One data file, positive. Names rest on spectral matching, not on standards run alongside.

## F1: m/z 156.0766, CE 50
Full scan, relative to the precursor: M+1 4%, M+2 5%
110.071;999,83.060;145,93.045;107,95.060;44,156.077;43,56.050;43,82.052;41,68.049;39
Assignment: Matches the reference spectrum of histidine. Formula C6H9N3O2, ion [M+H]+, structure n1c[nH]c(CC(N)C(=O)O)c1. It comes off at 910 s.
Fragment ions: 56.050: C3H6N+; 68.049: C4H6N+; 83.060: C4H7N2+ (*Cc1cnc[nH]1); 93.045: C5H5N2+; 95.060: C5H7N2+; 110.071: C5H8N3+ histidine immonium; 156.077: precursor

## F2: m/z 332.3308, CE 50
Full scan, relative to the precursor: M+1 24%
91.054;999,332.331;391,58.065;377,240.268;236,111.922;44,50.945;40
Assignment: Composition C23H42N+; not identified further. (p = 1.00). It comes off at 913 s.
Fragment ions: 58.065: C3H8N+; 91.054: C7H7+; 240.268: C16H34N+; 332.331: precursor

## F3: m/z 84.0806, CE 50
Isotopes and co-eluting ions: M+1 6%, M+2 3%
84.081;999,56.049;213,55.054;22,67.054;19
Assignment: Composition C5H10N+; not identified further. Possibly formed in the source. (p = 1.00). It comes off at 912 s.
Fragment ions: 55.054: C4H7+; 56.049: C3H6N+; 67.054: C5H7+; 84.081: precursor

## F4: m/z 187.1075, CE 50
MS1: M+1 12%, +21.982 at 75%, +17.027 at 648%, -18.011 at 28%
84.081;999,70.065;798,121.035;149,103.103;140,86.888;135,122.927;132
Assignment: Composition C8H15N2O3+; not identified further. (p = 0.94). It comes off at 914 s.
Fragment ions: 70.065: C4H8N+; 84.081: C5H10N+

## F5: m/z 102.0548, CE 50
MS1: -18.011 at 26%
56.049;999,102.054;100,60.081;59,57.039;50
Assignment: Composition C4H8NO2+; not identified further. Class: Carboxylic acids and derivatives. Possibly formed in the source. (p = 1.00). It comes off at 912 s.
Fragment ions: 56.049: C3H6N+; 102.054: precursor

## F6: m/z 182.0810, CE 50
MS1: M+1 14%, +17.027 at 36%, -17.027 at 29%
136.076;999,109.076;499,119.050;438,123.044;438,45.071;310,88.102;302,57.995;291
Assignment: C9H12NO3+; most likely C9H11NO3 as [M+H]+. No structure assigned. (p = 0.95). It comes off at 911 s.
Chance of each structure for C9H11NO3 [M+H]+: o-Tyrosine, NC(Cc1ccccc1O)C(=O)O, p=0.21; none of these, p=0.79
Fragment ions: 119.050: C8H7O+; 123.044: C7H7O2+; 136.076: C8H10NO+

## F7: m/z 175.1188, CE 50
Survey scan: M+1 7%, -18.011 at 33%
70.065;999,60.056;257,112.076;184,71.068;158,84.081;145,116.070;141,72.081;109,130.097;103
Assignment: Level 2: Arginine | C6H14N4O2 | [M+H]+ | N=C(N)NCCCC(N)C(=O)O. It comes off at 911 s.
Fragment ions: 70.065: C4H8N+; 72.081: C4H10N+; 116.070: C5H10NO2+ (*CCCC(N)C(=O)O); 130.097: C5H12N3O+

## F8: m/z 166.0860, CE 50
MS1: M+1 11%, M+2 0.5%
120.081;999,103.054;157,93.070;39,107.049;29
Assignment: C9H11NO2, seen as [M+H]+. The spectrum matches Phenylalanine, NC(Cc1ccccc1)C(=O)O (MSI level 2). It comes off at 911 s.
Fragment ions: 93.070: C7H9+; 103.054: C8H7+; 107.049: C7H7O+; 120.081: C8H10N+

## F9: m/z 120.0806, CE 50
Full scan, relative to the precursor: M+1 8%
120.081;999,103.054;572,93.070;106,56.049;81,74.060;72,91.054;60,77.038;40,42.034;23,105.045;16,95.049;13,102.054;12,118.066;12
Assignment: Composition C8H10N+; not identified further. Possibly formed in the source. (p = 1.00). It comes off at 910 s.
Fragment ions: 42.034: C2H4N+; 56.049: C3H6N+; 77.038: C6H5+; 91.054: C7H7+; 93.070: C7H9+; 103.054: C8H7+; 120.081: precursor

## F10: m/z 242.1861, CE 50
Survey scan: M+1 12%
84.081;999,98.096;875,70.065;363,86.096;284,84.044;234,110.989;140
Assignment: Best ion formula, uncertain: C12H24N3O2+. (p = 0.69). It comes off at 910 s.
Fragment ions: 70.065: C4H8N+; 84.044: C4H6NO+; 84.081: C5H10N+; 86.096: C5H12N+; 98.096: C6H12N+

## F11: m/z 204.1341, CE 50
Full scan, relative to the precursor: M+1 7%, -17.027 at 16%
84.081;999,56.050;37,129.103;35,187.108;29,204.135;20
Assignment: C8H18N3O3+; most likely C8H17N3O3 as [M+H]+. No structure assigned. (p = 0.97). It comes off at 911 s.
Chance of each structure for C8H17N3O3 [M+H]+: GK dipeptide, NCCCCC(NC(=O)CN)C(=O)O, p=0.31; lysylglycine, NCCCCC(N)C(=O)NCC(=O)O, p=0.10; none of these, p=0.59
Fragment ions: 84.081: C5H10N+; 204.135: precursor

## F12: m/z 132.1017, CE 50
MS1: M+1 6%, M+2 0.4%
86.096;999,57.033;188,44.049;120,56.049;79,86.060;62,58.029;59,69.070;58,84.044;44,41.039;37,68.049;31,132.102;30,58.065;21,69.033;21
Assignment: Composition C6H14NO2+; not identified further. (p = 1.00). It comes off at 911 s.
Fragment ions: 44.049: C2H6N+; 56.049: C3H6N+; 57.033: C3H5O+; 58.029: C2H4NO+; 69.070: C5H9+; 84.044: C4H6NO+; 86.060: C4H8NO+; 86.096: C5H12N+; 132.102: precursor

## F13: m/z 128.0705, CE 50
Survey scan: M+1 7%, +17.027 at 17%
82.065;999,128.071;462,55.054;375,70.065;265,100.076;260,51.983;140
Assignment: Composition C6H10NO2+; not identified further. (p = 1.00). It comes off at 911 s.
Fragment ions: 55.054: C4H7+; 70.065: C4H8N+; 82.065: C5H8N+; 100.076: C5H10NO+; 128.071: precursor

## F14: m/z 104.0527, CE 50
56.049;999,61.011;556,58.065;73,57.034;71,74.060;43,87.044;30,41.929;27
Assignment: Composition C4H10NS+; not identified further. Possibly formed in the source. (p = 1.00). It comes off at 912 s.
Fragment ions: 56.049: C3H6N+; 58.065: C3H8N+; 61.011: C2H5S+

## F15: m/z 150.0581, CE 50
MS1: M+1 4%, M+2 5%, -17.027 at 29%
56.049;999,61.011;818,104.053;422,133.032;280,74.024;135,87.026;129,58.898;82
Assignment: [M+H]+, C5H11NO2S, O=C(O)C(N)CCSC, Methionine [level 2]. It comes off at 911 s.
Fragment ions: 56.049: C3H6N+; 61.011: C2H5S+; 74.024: C2H4NO2+; 87.026: C4H7S+; 104.053: C4H10NS+; 133.032: C5H9O2S+

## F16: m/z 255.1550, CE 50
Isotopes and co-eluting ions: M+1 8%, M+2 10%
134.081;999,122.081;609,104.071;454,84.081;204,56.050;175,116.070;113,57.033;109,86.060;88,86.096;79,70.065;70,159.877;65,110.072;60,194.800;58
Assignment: C9H23N2O6+; most likely C9H22N2O6 as [M+H]+. No structure assigned. (p = 0.98). It comes off at 910 s.
Chance of each structure for C9H22N2O6 [M+H]+: OCC(CO)(CO)NCNC(CO)(CO)CO (in silico), p=0.21; none of these, p=0.79
Fragment ions: 56.050: C3H6N+; 57.033: C3H5O+; 70.065: C4H8N+; 84.081: C5H10N+; 86.060: C4H8NO+; 86.096: C5H12N+; 104.071: C4H10NO2+; 116.070: C5H10NO2+; 122.081: C4H12NO3+; 134.081: C5H12NO3+

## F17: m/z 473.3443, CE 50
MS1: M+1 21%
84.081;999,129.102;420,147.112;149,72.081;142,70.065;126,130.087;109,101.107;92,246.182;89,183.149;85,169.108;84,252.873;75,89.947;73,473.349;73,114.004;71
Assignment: Composition C22H45N6O5+; not identified further. (p = 0.99). It comes off at 911 s.
Fragment ions: 70.065: C4H8N+; 72.081: C4H10N+; 84.081: C5H10N+; 101.107: C5H13N2+; 129.102: C6H13N2O+; 130.087: C6H12NO2+; 147.112: C6H15N2O2+; 169.108: C7H13N4O+; 183.149: C10H19N2O+; 246.182: C11H24N3O3+; 473.349: precursor

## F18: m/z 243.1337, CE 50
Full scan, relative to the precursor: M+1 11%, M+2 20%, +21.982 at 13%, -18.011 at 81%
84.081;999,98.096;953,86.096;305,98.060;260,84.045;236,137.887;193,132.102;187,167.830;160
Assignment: Composition C11H19N2O4+; not identified further. (p = 0.99). It comes off at 914 s.
Fragment ions: 84.045: C4H6NO+; 84.081: C5H10N+; 86.096: C5H12N+; 98.060: C5H8NO+; 98.096: C6H12N+; 132.102: C6H14NO2+

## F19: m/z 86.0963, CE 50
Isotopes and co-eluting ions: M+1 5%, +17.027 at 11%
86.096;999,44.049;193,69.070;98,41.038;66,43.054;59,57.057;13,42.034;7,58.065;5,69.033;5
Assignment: Composition C5H12N+; not identified further. (p = 1.00). It comes off at 913 s.
Fragment ions: 41.038: C3H5+; 43.054: C3H7+; 44.049: C2H6N+; 69.070: C5H9+; 86.096: precursor

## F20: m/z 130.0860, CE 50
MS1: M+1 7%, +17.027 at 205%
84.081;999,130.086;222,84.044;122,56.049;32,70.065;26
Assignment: Composition C6H12NO2+; not identified further. Possibly formed in the source. (p = 1.00). It comes off at 913 s.
Fragment ions: 84.044: C4H6NO+; 84.081: C5H10N+; 130.086: precursor

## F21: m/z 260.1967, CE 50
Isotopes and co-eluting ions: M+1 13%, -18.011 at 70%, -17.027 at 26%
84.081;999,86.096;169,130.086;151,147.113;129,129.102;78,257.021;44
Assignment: C12H25N3O3, seen as [M+H]+. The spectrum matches H-Lys-Leu-OH, C(CCN)CC(N)C(=O)NC(CC(C)C)C(=O)O (MSI level 2). The spectrum does not separate it from Lysyl-Isoleucine (CCC(C)C(NC(=O)C(N)CCCCN)C(=O)O). It comes off at 910 s.
Fragment ions: 84.081: C5H10N+; 86.096: C5H12N+; 129.102: C6H13N2O+; 130.086: C6H12NO2+; 147.113: C6H15N2O2+

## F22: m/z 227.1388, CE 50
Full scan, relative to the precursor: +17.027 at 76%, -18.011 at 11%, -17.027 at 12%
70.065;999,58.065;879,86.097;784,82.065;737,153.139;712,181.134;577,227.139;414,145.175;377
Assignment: C11H19N2O3+; most likely C11H18N2O3 as [M+H]+. No structure assigned. Class: Carboxylic acids and derivatives. (p = 0.95). It comes off at 910 s.
Chance of each structure for C11H18N2O3 [M+H]+: cyclo(L-Leu-L-4-Hyp), CC(C)CC1NC(=O)C2CC(O)CN2C1=O, p=0.12; CC(C)CC1NC(=O)C2C(O)CCN2C1=O, p=0.10; CCC(C)C1NC(=O)C2C(O)CCN2C1=O, p=0.07; CCC(C)C1NC(=O)C2CCC(O)N2C1=O, p=0.04; Staphyloamide A, CCC(C)C1NC(=O)C2(O)CCCN2C1=O, p=0.04; none of these, p=0.63
Fragment ions: 58.065: C3H8N+; 70.065: C4H8N+; 82.065: C5H8N+; 86.097: C5H12N+; 153.139: C9H17N2+; 181.134: C10H17N2O+; 227.139: precursor

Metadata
Organism: Escherichia coli
MS platform: Thermo Orbitrap Exploris 240
Run details: treatment: untreated growth control; strain: clinical isolate; material: culture supernatant; time: 2 h; timepoint: 2h; sample source: E coli bacteria medium supernatant
Title: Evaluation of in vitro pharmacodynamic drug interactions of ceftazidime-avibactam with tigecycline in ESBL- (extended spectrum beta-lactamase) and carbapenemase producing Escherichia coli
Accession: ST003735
